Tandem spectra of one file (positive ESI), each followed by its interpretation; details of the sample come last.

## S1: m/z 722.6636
184.0732/1000 339.2895/340(C21H39O3+) 423.3835/262(C27H51O3+) 185.0769/220 338.3412/199(C22H44NO+) 186.0770/122 356.3499/121(C22H46NO2+) 704.6953/104 320.3303/91(C22H42N+) 133.0859/91 291.2321/87(C19H31O2+) 95.0856/83(C7H11+) 97.1017/79(C7H13+) 109.1012/75(C8H13+)
Assignment: diacylglycerol; DG 18:1_24:1; C45H84O5; [M+NH4]+. RT = 4012 s

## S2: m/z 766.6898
521.4554/1000(C33H61O4+) 495.4402/902(C31H59O4+) 493.4251/711(C31H57O4+) 467.4089/647(C29H55O4+) 184.0731/621 549.4868/507(C35H65O4+) 95.0856/353(C7H11+) 109.1012/273(C8H13+) 577.5181/273(C37H69O4+) 523.4715/231(C33H63O4+) 123.1168/201(C9H15+) 285.2425/152(C17H33O3+) 211.2052/152(C14H27O+) 135.1170/146(C10H15+)
Assignment: [M+NH4]+ of TG 44:1, C47H88O6 (rule-based lipid annotation). Only the total of carbons and double bonds is known. RT = 4124 s

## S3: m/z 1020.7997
91.0543/1000(C7H7+) 119.0856/776(C9H11+) 105.0700/753(C8H9+) 131.0856/577(C10H11+) 93.0700/555(C7H9+) 133.1012/544(C10H13+) 95.0856/444(C7H11+) 117.0699/429(C9H9+) 145.1011/355(C11H13+) 121.1012/329(C9H13+) 107.0856/310(C8H11+) 203.1792/287(C15H23+) 147.1169/254(C11H15+) 129.0699/210(C10H9+)
Assignment: Likely formula C67H102O6 ([M+NH4]+, ion C67H106NO6+). Likely class: Glycerolipids. RT = 4142 s

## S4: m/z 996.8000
91.0544/1000(C7H7+) 119.0856/926(C9H11+) 95.0856/900(C7H11+) 105.0701/883(C8H9+) 131.0856/799(C10H11+) 133.1013/761(C10H13+) 93.0701/748(C7H9+) 121.1013/676(C9H13+) 145.1013/648(C11H13+) 117.0701/609(C9H9+) 107.0857/596(C8H11+) 203.1792/527 109.1013/505(C8H13+) 675.5331/499
Assignment: C65H102O6, [M+NH4]+: TG 62:12 or an isomer (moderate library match). Only the total of carbons and double bonds is known. Compound class: triacylglycerol. RT = 4152 s

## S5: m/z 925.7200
925.7249/1000(C59H98NaO6+ (precursor)) 645.4850/262 621.4853/154 599.5029/106 623.5031/95 184.0733/57(C9H12O4+•) 337.2736/52 95.0857/32(C7H11+) 647.4998/26 643.4681/26 327.2299/23 109.1014/22(C8H13+) 263.2372/21(C18H31O+) 123.1170/20(C9H15+)
Assignment: Likely formula C59H98O6 ([M+Na]+, ion C59H98NaO6+). Likely class: Glycerolipids. RT = 4152 s

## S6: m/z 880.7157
184.0731/1000(C5H15NO4P+) 600.5060/245 599.5013/129(C39H67O4+) 95.0856/116(C7H11+) 598.4923/100(C35H69NO4P+) 544.4813/91 109.1012/87(C8H13+) 862.7232/58 543.4764/55(C36H63O3+) 123.1168/51(C9H15+) 526.4655/50 121.1010/47(C9H13+) 525.4722/43 135.1169/42(C10H15+)
Assignment: Lipid: PC O-44:4 (C52H98NO7P, [M+H]+). RT = 4160 s

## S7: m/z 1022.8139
91.0544/1000(C7H7+) 119.0856/941(C9H11+) 105.0701/866(C8H9+) 133.1013/821(C10H13+) 131.0856/773(C10H11+) 203.1793/707(C15H23+) 93.0700/661(C7H9+) 121.1013/610(C9H13+) 701.5502/591(C47H73O4+) 95.0857/587(C7H11+) 117.0700/574(C9H9+) 145.1013/519(C11H13+) 107.0857/508(C8H11+) 147.1170/462(C11H15+)
Assignment: Formula only (level 4): C67H104O6, [M+NH4]+. RT = 4167 s

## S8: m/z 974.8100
91.0544/1000(C7H7+) 95.0857/949(C7H11+) 105.0701/896(C8H9+) 119.0855/875(C9H11+) 93.0701/716(C7H9+) 133.1013/700(C10H13+) 121.1012/568(C9H13+) 107.0857/521(C8H11+) 131.0857/430(C10H11+) 109.1011/380(C8H13+) 117.0702/322(C9H9+) 92.0578/306 145.1016/279(C11H13+) 203.1794/266(C15H23+)
Assignment: C63H104O6, [M+NH4]+: TG 60:9 or an isomer (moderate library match). Sum composition; the individual chains are not resolved. (triacylglycerol). RT = 4174 s

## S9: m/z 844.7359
184.0732/1000 523.4713/330(C33H63O4+) 577.5182/243(C37H69O4+) 571.4707/138(C37H63O4+) 95.0856/118(C7H11+) 313.2734/94(C19H37O3+) 285.2422/94(C17H33O3+) 203.1790/92(C15H23+) 109.1012/76(C8H13+) 545.4561/73(C35H61O4+) 599.5020/58(C39H67O4+) 119.0855/58(C9H11+) 121.1011/54(C9H13+) 123.1168/53(C9H15+)
Assignment: [M+NH4]+ of TG 50:4, C53H94O6 (rule-based lipid annotation). RT = 4182 s

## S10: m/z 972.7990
627.5338/1000(C41H71O4+) 119.0856/635(C9H11+) 95.0856/575(C7H11+) 91.0543/537(C7H7+) 131.0856/500(C10H11+) 133.1012/480(C10H13+) 105.0700/480(C8H9+) 93.0700/414(C7H9+) 121.1013/411(C9H13+) 623.5038/404(C41H67O4+) 203.1790/395(C15H23+) 117.0700/353(C9H9+) 109.1013/333(C8H13+) 107.0856/303(C8H11+)
Assignment: Lipid: TG 60:10 (C63H102O6, [M+NH4]+). RT = 4199 s

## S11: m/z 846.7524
184.0732/1000 573.4872/765(C37H65O4+) 575.5031/571(C37H67O4+) 549.4874/470(C35H65O4+) 551.5024/254(C35H67O4+) 95.0856/243(C7H11+) 109.1013/181(C8H13+) 547.4718/146(C35H63O4+) 123.1168/141(C9H15+) 313.2735/139(C19H37O3+) 121.1012/139(C9H13+) 135.1170/116(C10H15+) 577.5184/104(C37H69O4+) 601.5191/93(C39H69O4+)
Assignment: [M+NH4]+ of TG 50:3, C53H96O6 (rule-based lipid annotation). RT = 4206 s

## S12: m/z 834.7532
184.0731/1000 95.0856/755(C7H11+) 109.1012/502(C8H13+) 123.1169/283(C9H15+) 121.1012/243(C9H13+) 537.4864/230(C34H65O4+) 135.1168/218(C10H15+) 561.4872/203(C36H65O4+) 97.1012/202(C7H13+) 575.5035/188(C37H67O4+) 563.5043/140(C36H67O4+) 93.0699/130(C7H9+) 149.1323/123(C11H17+) 137.1323/123(C10H17+)
Assignment: triacylglycerol; TG 49:2; C52H96O6; [M+NH4]+. RT = 4216 s

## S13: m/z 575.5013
575.5035/1000(C37H67O4+ (precursor)) 95.0857/544(C7H11+) 109.1013/391(C8H13+) 123.1170/256(C9H15+) 263.2370/206(C18H31O+) 121.1014/196(C9H13+) 135.1170/173(C10H15+) 97.1013/156(C7H13+) 137.1326/139(C10H17+) 239.2370/118(C16H31O+) 149.1326/110(C11H17+) 93.0701/96(C7H9+) 107.0857/90(C8H11+) 163.1482/76(C12H19+)
Assignment: Likely formula C37H68O5 ([M+H-H2O]+, ion C37H67O4+). Likely class: Glycerolipids. RT = 4241 s

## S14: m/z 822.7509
549.4871/1000(C35H65O4+) 551.5026/507(C35H67O4+) 523.4713/294(C33H63O4+) 577.5176/286(C37H69O4+) 95.0855/211(C7H11+) 184.0733/153 109.1013/129(C8H13+) 239.2364/129(C16H31O+) 313.2737/111(C19H37O3+) 123.1169/102(C9H15+) 121.1013/87(C9H13+) 97.1013/82(C7H13+) 237.2209/77(C16H29O+) 135.1167/66(C10H15+)
Assignment: triacylglycerol; TG 48:1; C51H96O6; [M+NH4]+. RT = 4250 s

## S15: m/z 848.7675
575.5027/1000(C37H67O4+) 551.5023/490(C35H67O4+) 95.0855/173(C7H11+) 549.4869/164(C35H65O4+) 577.5176/162(C37H69O4+) 109.1012/121(C8H13+) 239.2365/120(C16H31O+) 184.0730/73 123.1167/73(C9H15+) 313.2736/70(C19H37O3+) 263.2370/67(C18H31O+) 97.1012/46(C7H13+) 137.1324/43(C10H17+)
Assignment: [M+NH4]+ of TG 50:2, C53H98O6 (rule-based lipid annotation). RT = 4252 s

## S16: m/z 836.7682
563.5020/1000(C36H67O4+) 537.4864/670(C34H65O4+) 577.5176/558(C37H69O4+) 95.0856/254(C7H11+) 551.5017/225(C35H67O4+) 109.1011/207(C8H13+) 549.4867/197(C35H65O4+) 184.0729/192 565.5167/143(C36H69O4+) 265.2525/126(C18H33O+) 239.2366/123(C16H31O+) 97.1012/110(C7H13+) 123.1167/109(C9H15+) 591.5330/89(C38H71O4+)
Assignment: Lipid: TG 49:1 (C52H98O6, [M+NH4]+). RT = 4258 s

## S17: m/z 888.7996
589.5189/1000(C38H69O4+) 591.5341/542(C38H71O4+) 601.5186/426(C39H69O4+) 603.5340/354(C39H71O4+) 95.0857/262(C7H11+) 109.1013/184(C8H13+) 265.2527/171(C18H33O+) 575.5032/151(C37H67O4+) 615.5347/148(C40H71O4+) 135.1169/135(C10H15+) 121.1013/129(C9H13+) 97.1013/117(C7H13+) 123.1169/106(C9H15+) 263.2366/94(C18H31O+)
Assignment: Lipid: TG 53:3 (C56H102O6, [M+NH4]+). RT = 4264 s

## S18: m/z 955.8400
605.5436/1000(C34H73N2O6+) 655.5579/943(C38H75N2O6+) 656.5612/860(C42H74NO4+) 95.0857/712(C7H11+) 606.5452/552(C38H72NO4+) 604.5384/528 654.5532/515 121.1015/468(C9H13+) 671.5001/430 109.1014/419(C8H13+) 135.1169/364(C10H15+) 673.5156/345(C40H69N2O6+) 119.0856/330(C9H11+) 93.0701/295(C7H9+)
Assignment: Composition C60H111N2O6+; not identified further. Another ion of the same compound would help confirm this. RT = 4271 s

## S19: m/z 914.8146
95.0856/1000(C7H11+) 109.1013/657(C8H13+) 121.1013/522(C9H13+) 135.1168/429(C10H15+) 615.5342/358(C40H71O4+) 97.1012/347(C7H13+) 617.5505/311(C40H73O4+) 123.1169/302(C9H15+) 93.0700/278(C7H9+) 601.5179/275(C39H69O4+) 107.0856/272(C8H11+) 149.1324/266(C11H17+) 265.2530/172(C18H33O+) 111.1170/167(C8H15+)
Assignment: Level 3: TG 55:4 | C58H104O6 | [M+NH4]+. RT = 4271 s

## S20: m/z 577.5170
577.5186/1000(C37H69O4+ (precursor)) 95.0857/482(C7H11+) 109.1013/324(C8H13+) 97.1013/214(C7H13+) 265.2527/197(C18H33O+) 135.1169/184(C10H15+) 121.1013/175(C9H13+) 123.1169/171(C9H15+) 239.2369/141(C16H31O+) 111.1170/105(C8H15+) 247.2420/95(C18H31+) 149.1325/91(C11H17+) 137.1325/75(C10H17+) 151.1481/54(C11H19+)
Assignment: Composition C37H69O4+; not identified further. Likely class: Glycerolipids. RT = 4282 s

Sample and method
Source: Mus musculus; MERS coronavirus
Instrument: LTQ Orbitrap Velos
This injection: material: lung; method: lipidomics LC-MS/MS positive mode, LTQ Orbitrap Velos, HSS T3; time: day 7; dose: 5x10^6 pfu; strain: C57BL/6J-hDPP4; treatment: icMERS-CoV MA1 infection, 5x10^6 pfu
Data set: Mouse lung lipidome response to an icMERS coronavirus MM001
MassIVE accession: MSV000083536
